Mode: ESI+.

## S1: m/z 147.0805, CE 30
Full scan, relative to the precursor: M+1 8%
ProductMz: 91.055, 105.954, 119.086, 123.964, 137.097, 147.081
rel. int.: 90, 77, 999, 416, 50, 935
assignment: C7H7+, -, C9H11+, -, -, C10H11O+ precursor
Which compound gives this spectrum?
Composition C10H11O+; not identified further. Likely class: Benzene and substituted derivatives. (p = 1.00). It comes off at 16.6 min.

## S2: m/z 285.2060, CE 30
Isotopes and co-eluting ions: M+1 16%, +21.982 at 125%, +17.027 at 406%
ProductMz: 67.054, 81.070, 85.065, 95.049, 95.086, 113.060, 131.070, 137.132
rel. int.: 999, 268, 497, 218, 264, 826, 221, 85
assignment: C5H7+, C6H9+, C5H9O+, C6H7O+, C7H11+, C6H9O2+, C6H11O3+, C10H17+
Identity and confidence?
Composition C16H29O4+; not identified further. (p = 1.00). It comes off at 16.6 min.

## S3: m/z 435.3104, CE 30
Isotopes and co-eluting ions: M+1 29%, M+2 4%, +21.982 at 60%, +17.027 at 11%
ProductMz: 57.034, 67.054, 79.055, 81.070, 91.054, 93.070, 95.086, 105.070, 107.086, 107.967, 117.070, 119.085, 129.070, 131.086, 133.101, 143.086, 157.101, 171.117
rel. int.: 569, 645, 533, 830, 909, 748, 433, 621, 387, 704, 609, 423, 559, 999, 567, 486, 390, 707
assignment: C3H5O+, C5H7+, C6H7+, C6H9+, C7H7+, C7H9+, C7H11+, C8H9+, C8H11+, -, C9H9+, C9H11+, C10H9+, C10H11+, C10H13+, C11H11+, C12H13+, C13H15+
What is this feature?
Ion C26H43O5+, likely [M+H]+ of C26H42O5; structure open. (p = 0.77). It comes off at 16.6 min.

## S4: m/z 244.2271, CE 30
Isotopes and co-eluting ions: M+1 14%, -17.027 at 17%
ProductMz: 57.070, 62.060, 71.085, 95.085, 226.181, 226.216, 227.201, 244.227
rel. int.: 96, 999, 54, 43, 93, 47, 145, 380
assignment: C4H9+, C2H8NO+, C5H11+, C7H11+, -, C14H28NO+, C14H27O2+, C14H30NO2+ precursor
Annotation?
Putatively N-lauroylethanolamine (C14H29NO2, [M+H]+): CCCCCCCCCCCC(=O)NCCO Chain isomers are possible. Belongs to Organic nitrogen compounds / Organonitrogen compounds. It comes off at 16.7 min.

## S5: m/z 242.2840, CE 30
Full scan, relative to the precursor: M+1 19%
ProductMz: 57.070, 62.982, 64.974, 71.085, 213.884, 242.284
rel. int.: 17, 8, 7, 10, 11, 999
assignment: C4H9+, -, -, C5H11+, -, C16H36N+ precursor
Which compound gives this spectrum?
Composition C16H36N+; not identified further. Likely class: Organonitrogen compounds. (p = 1.00). It comes off at 16.7 min.

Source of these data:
Acquired on: Thermo Q Exactive Orbitrap
Run type: pooled QC
Sample: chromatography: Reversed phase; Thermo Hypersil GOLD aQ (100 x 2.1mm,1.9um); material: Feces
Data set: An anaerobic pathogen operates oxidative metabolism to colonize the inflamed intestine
